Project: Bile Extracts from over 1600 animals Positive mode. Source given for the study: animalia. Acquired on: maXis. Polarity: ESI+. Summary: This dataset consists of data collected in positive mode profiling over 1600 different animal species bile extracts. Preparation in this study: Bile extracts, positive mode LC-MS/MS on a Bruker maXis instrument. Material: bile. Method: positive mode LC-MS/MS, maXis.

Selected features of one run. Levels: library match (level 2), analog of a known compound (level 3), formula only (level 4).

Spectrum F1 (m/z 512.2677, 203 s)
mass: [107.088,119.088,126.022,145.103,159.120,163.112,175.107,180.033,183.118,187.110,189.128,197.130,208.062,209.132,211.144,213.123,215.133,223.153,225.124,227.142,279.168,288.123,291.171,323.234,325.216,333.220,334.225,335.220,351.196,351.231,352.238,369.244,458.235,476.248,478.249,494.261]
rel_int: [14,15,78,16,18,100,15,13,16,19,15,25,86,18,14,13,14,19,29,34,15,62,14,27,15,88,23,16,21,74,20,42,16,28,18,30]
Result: Ion formula C26H42NO7S+; adduct and structure open. Likely class: Steroids and steroid derivatives. Confidence 0.99.
Annotated peaks: 126.022 C2H8NO3S+ | 159.120 C9H19S+ | 163.112 C11H15O+ | 180.033 C5H10NO4S+ | 189.128 C13H17O+ | 209.132 C16H17+ | 223.153 C10H23O5+ | 227.142 C16H19O+ | 288.123 C16H18NO4+ | 325.216 C22H29O2+ | 333.220 C24H29O+ | 335.220 C20H31O4+ | 351.196 C23H27O3+ | 351.231 C24H31O2+ | 352.238 C24H32O2+• | 458.235 C26H36NO4S+ (loss of 3 H2O) | 476.248 C26H38NO5S+ (loss of 2 H2O)

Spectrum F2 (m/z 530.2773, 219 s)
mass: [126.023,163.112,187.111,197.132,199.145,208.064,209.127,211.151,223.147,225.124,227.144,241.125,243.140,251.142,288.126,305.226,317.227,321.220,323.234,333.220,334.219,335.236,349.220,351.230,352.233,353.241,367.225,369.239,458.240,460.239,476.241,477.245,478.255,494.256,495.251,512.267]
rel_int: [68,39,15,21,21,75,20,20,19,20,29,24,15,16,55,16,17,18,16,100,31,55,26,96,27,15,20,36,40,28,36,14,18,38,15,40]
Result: Ion C26H44NO8S+, likely [M+H]+ of C26H43NO8S; structure open. Likely class: Steroids and steroid derivatives. Confidence 0.93.
Annotated peaks: 126.023 C2H8NO3S+ | 163.112 C11H15O+ | 187.111 C13H15O+ | 197.132 C15H17+ | 208.064 C7H14NO4S+ | 211.151 C13H23S+ | 223.147 C17H19+ | 227.144 C16H19O+ | 241.125 C13H21O2S+ | 243.140 C13H23O2S+ | 251.142 C18H19O+ | 288.126 C13H22NO4S+ | 305.226 C23H29+ | 317.227 C24H29+ | 321.220 C23H29O+ | 333.220 C24H29O+ | 334.219 C20H32NOS+ | 335.236 C24H31O+ | 351.230 C24H31O2+ | 367.225 C24H31O3+ | 460.239 C22H38NO7S+ (loss of C4H6O) | 476.241 C23H40O8S+• | 494.256 C26H40NO6S+ (loss of 2 H2O) | 512.267 C26H42NO7S+ (loss of H2O)
Structure candidates for C26H43NO8S [M+H]+, most likely first: CC(C=CC(=O)NCCS(=O)(=O)O)C1CCC2C3C(O)C(O)C4CC(O)CCC4(C)C3CC(O)C12C: 0.10 | other: 0.90

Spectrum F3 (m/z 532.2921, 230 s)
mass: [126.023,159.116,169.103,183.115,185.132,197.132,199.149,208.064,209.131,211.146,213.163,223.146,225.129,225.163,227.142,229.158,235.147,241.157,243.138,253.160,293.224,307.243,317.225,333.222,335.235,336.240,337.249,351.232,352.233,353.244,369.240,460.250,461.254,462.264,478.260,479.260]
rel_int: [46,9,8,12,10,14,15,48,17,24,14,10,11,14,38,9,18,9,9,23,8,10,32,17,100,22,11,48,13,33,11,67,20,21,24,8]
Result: Ion C26H46NO8S+, likely [M+H]+ of C26H45NO8S; structure open. Likely class: Steroids and steroid derivatives. Confidence 0.96.
Annotated peaks: 126.023 C2H8NO3S+ | 159.116 C12H15+ | 183.115 C14H15+ | 185.132 C14H17+ | 197.132 C15H17+ | 199.149 C15H19+ | 208.064 C7H14NO4S+ | 209.131 C16H17+ | 213.163 C16H21+ | 223.146 C17H19+ | 225.129 C16H17O+ | 225.163 C17H21+ | 227.142 C16H19O+ | 229.158 C16H21O+ | 235.147 C18H19+ | 241.157 C17H21O+ | 243.138 C16H19O2+ | 253.160 C18H21O+ | 317.225 C24H29+ | 333.222 C24H29O+ | 335.235 C24H31O+ | 351.232 C24H31O2+ | 369.240 C24H33O3+ | 460.250 C26H38NO4S+ (loss of H8O4)
Structure candidates for C26H45NO8S [M+H]+, most likely first: CC(CCC(=O)NCCS(=O)(=O)O)C1CCC2(O)C3C(O)CC4CC(O)CC(O)C4(C)C3CCC12C: 0.04 | CC(CCC(=O)NCCS(=O)(=O)O)C1CCC2C3C(O)C(O)C4CC(O)CCC4(C)C3CC(O)C12C (in silico): 0.03 | CC(CCC(=O)NCCS(=O)(=O)O)C1CCC2C3C(O)CC4CC(O)CC(O)C4(C)C3CC(O)C12C (in silico): 0.03 | other: 0.90

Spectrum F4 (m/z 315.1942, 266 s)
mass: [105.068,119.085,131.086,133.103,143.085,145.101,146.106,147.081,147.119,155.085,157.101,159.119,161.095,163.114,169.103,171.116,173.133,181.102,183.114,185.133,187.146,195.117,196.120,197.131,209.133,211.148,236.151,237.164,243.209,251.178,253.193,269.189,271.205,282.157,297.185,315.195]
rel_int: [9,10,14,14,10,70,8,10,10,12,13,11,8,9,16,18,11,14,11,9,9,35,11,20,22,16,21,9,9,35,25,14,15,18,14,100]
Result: Ion formula C20H27O3+; adduct and structure open. Likely class: Prenol lipids. Confidence 1.00.
Annotated peaks: 119.085 C9H11+ | 131.086 C10H11+ | 143.085 C11H11+ | 145.101 C11H13+ | 147.081 C10H11O+ | 155.085 C12H11+ | 157.101 C12H13+ | 161.095 C11H13O+ | 171.116 C13H15+ | 173.133 C13H17+ | 181.102 C14H13+ | 185.133 C14H17+ | 195.117 C15H15+ | 197.131 C15H17+ | 209.133 C16H17+ | 211.148 C16H19+ | 237.164 C18H21+ (loss of C2H6O3) | 243.209 C18H27+ (loss of C2O3) | 251.178 C19H23+ (loss of CH2O2 + H2O) | 253.193 C19H25+ (loss of CH2O3) | 269.189 C19H25O+ (loss of CH2O2) | 271.205 C19H27O+ (loss of CO2) | 297.185 C20H25O2+ (loss of H2O) | 315.195 precursor

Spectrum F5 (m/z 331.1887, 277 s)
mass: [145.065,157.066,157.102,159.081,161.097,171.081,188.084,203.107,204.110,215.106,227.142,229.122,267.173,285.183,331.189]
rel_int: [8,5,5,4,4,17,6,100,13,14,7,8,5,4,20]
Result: Ion formula C20H27O4+; adduct and structure open. Likely class: Prenol lipids. Confidence 1.00.
Annotated peaks: 145.065 C10H9O+ | 157.102 C12H13+ | 159.081 C11H11O+ | 161.097 C11H13O+ | 171.081 C12H11O+ | 203.107 C13H15O2+ | 215.106 C14H15O2+ | 227.142 C16H19O+ | 229.122 C15H17O2+ | 267.173 C19H23O+ (loss of CH2O2 + H2O) | 285.183 C19H25O2+ (loss of CH2O2) | 331.189 precursor

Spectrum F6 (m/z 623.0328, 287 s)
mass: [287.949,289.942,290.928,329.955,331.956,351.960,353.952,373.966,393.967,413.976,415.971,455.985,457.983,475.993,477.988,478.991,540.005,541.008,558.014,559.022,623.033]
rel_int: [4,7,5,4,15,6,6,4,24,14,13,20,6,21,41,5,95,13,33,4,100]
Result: Unknown.

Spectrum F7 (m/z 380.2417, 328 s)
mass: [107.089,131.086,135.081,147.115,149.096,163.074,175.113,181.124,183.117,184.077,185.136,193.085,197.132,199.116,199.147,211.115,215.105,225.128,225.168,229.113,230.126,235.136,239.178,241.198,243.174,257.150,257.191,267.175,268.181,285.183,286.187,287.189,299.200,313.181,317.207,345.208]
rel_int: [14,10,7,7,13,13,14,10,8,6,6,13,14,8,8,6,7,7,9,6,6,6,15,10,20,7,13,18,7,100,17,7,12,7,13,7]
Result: Ion C21H34NO5+, likely [M+NH4]+ of C21H30O5; structure open. Confidence 0.99.
Annotated peaks: 131.086 C10H11+ | 135.081 C9H11O+ | 149.096 C10H13O+ | 175.113 C12H15O+ | 181.124 C11H17O2+ | 183.117 C14H15+ | 193.085 C11H13O3+ | 197.132 C15H17+ | 199.147 C15H19+ | 239.178 C18H23+ | 243.174 C17H23O+ | 257.191 C18H25O+ | 267.175 C19H23O+ | 285.183 C19H25O2+ (loss of C2H9NO3) | 299.200 C20H27O2+ (loss of CH7NO3) | 313.181 C20H25O3+ (loss of CH9NO2) | 345.208 C21H29O4+ (loss of H2O + NH3)
Structure candidates for C21H30O5 [M+NH4]+, most likely first: C=C1C(=O)OC23CCC4C(C)(C(=O)OC)CCCC4(C)C2CCC1(O)C3: 0.30 | COC(=O)C1(C)CCCC2(C)C3CCC(=CC(=O)O)C(C)C3C(=O)CC12: 0.09 | Triptolide Analog, COC(=O)C1(C)CCCC2(C)C3=CC(=O)C4(C(C)C)OC4C3(O)CCC12: 0.08 | other: 0.53

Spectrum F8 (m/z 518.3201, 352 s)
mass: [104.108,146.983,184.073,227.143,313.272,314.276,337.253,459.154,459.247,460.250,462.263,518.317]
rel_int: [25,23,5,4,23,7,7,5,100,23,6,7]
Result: [M+Na]+ of LPC 16:0, C24H50NO7P. Confidence 0.94.
Annotated peaks: 104.108 C5H14NO+ | 146.983 C4H4O4P+ | 227.143 C16H19O+ | 313.272 C19H37O3+ | 459.247 C21H41NaO7P+ (loss of C3H9N) | 518.317 precursor

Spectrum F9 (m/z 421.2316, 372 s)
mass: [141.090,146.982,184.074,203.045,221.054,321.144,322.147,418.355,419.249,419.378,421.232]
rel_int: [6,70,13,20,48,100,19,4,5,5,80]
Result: Ion C18H39NaO7P+, likely [M+Na]+ of C18H39O7P; structure open. Likely class: Organic phosphoric acids and derivatives. Confidence 0.96.
Annotated peaks: 141.090 C8H13O2+ | 146.982 C2H5NaO4P+ | 203.045 C6H13NaO4P+ | 221.054 C6H15NaO5P+ | 321.144 C12H27NaO6P+ | 421.232 precursor
Structure candidates for C18H39O7P [M+Na]+, most likely first: Tri(butoxyethyl)phosphate, CCCCOCCOP(=O)(OCCOCCCC)OCCOCCCC: 0.17 | other: 0.83

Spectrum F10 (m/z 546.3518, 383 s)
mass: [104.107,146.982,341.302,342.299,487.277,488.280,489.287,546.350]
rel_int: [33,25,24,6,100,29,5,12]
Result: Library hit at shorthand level: LPC 18:0 | C26H54NO7P | [M+Na]+. Branching and the place of the chain on the backbone are not determined. (lysophosphatidylcholine).
Annotated peaks: 104.107 C5H14NO+ | 146.982 C2H5NaO4P+ | 487.277 C23H45NaO7P+ (loss of C3H9N) | 546.350 precursor

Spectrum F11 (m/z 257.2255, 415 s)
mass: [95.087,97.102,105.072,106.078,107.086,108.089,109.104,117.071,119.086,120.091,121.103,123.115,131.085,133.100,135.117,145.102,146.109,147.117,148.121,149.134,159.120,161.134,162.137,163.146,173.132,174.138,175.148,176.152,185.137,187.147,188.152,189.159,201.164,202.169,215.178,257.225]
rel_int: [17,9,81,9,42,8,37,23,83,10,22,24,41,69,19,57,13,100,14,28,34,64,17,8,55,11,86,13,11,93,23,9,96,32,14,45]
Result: Ion formula C19H29+; adduct and structure open. Confidence 0.99.
Annotated peaks: 97.102 C7H13+ | 107.086 C8H11+ | 119.086 C9H11+ | 131.085 C10H11+ | 133.100 C10H13+ | 135.117 C10H15+ | 145.102 C11H13+ | 146.109 C11H14+• | 147.117 C11H15+ | 173.132 C13H17+ (loss of C6H12) | 175.148 C13H19+ (loss of C6H10) | 187.147 C14H19+ (loss of C5H10) | 201.164 C15H21+ (loss of C4H8) | 215.178 C16H23+ (loss of C3H6) | 257.225 precursor

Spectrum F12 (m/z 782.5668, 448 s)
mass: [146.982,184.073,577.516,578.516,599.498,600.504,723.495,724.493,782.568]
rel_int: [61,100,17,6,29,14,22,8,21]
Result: Ion formula C42H82NNaO8P+; adduct and structure open. Likely class: Glycerophospholipids. Confidence 0.97.
Annotated peaks: 146.982 C2H5NaO4P+ | 578.516 C36H68NO4+ | 723.495 C39H73NaO8P+ (loss of C3H9N) | 724.493 C38H72NNaO8P+ (loss of C4H10) | 782.568 precursor
